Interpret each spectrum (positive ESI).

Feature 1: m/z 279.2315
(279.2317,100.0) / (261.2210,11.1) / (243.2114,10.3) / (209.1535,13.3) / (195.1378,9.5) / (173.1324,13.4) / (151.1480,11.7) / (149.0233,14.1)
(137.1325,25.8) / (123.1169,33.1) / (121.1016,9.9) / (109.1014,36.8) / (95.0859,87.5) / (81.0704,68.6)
C18H30O2, seen as [M+H]+: FA 18:3. Compound class: fatty acid. Eluted at 6.7 min.
Fragment ions: 81.0704: C6H9+; 95.0859: C7H11+; 109.1014: C8H13+; 121.1016: C9H13+; 123.1169: C9H15+; 137.1325: C10H17+; 151.1480: C11H19+; 195.1378: C12H19O2+ loss of C6H12; 209.1535: C13H21O2+ loss of C5H10; 243.2114: C18H27+ loss of 2 H2O; 261.2210: C18H29O+ loss of H2O; 279.2317: C18H31O2+ precursor

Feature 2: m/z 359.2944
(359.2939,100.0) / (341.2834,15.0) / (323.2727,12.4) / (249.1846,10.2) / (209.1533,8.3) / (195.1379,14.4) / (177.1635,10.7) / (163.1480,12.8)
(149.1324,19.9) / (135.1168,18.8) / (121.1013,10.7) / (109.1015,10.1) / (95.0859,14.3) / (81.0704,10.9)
Neutral formula C24H40O3 ([M+H-H2O]+); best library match Lithocholic acid, SMILES CC(CCC(=O)O)C1CCC2C3CCC4CC(O)CCC4(C)C3CCC12C. (Lipids and lipid-like molecules / Steroids and steroid derivatives). Eluted at 6.9 min.
Fragment ions: 81.0704: C6H9+; 95.0859: C7H11+; 109.1015: C8H13+; 121.1013: C9H13+; 135.1168: C10H15+; 149.1324: C11H17+; 163.1480: C12H19+; 177.1635: C13H21+; 195.1379: C12H19O2+; 209.1533: C13H21O2+; 249.1846: C16H25O2+; 323.2727: C24H35+ loss of 2 H2O; 341.2834: C24H37O+ loss of H2O; 359.2939: C24H39O2+ precursor

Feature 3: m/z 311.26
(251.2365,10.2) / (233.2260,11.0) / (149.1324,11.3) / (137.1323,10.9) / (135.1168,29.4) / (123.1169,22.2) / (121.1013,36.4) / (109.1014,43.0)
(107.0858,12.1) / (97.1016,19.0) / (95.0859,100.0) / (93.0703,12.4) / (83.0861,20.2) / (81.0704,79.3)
Putatively Avocadene 2-acetate (C19H36O4, [M+H-H2O]+): C=CCCCCCCCCCCCC(O)CC(CO)OC(C)=O Alternative with the same formula: Avocadene 1-acetate. (Lipids and lipid-like molecules > Fatty Acyls). Eluted at 7.1 min.
Fragment ions: 81.0704: C6H9+; 83.0861: C6H11+; 93.0703: C7H9+; 95.0859: C7H11+; 97.1016: C7H13+; 107.0858: C8H11+; 109.1014: C8H13+; 121.1013: C9H13+; 123.1169: C9H15+; 135.1168: C10H15+; 137.1323: C10H17+; 149.1324: C11H17+; 233.2260: C17H29+ loss of C2H6O3

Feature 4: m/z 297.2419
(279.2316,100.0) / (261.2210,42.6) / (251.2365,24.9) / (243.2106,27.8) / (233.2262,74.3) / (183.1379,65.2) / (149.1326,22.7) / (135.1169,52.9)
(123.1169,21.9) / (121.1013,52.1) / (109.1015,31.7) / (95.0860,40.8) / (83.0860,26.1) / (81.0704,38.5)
Tentative: FA 18:2;O (C18H32O3, [M+H]+). The places of the oxygens and of any double bond are not determined. Compound class: fatty acid. Eluted at 7.2 min.
Fragment ions: 81.0704: C6H9+; 83.0860: C6H11+; 95.0860: C7H11+; 109.1015: C8H13+; 121.1013: C9H13+; 123.1169: C9H15+; 135.1169: C10H15+; 149.1326: C11H17+; 233.2262: C17H29+ loss of CH2O2 + H2O; 243.2106: C18H27+ loss of 3 H2O; 251.2365: C17H31O+ loss of CH2O2; 261.2210: C18H29O+ loss of 2 H2O; 279.2316: C18H31O2+ loss of H2O

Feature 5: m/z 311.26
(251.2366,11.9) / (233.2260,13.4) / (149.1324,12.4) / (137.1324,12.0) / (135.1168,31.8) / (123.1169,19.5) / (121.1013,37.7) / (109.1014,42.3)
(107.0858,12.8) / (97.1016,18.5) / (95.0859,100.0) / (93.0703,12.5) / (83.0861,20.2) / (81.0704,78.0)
No annotation. Eluted at 7.2 min.

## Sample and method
Source: Homo sapiens
Acquired on: Q Exactive
This injection: method: Q Exactive; material: feces
Study: AMG SeedGrant
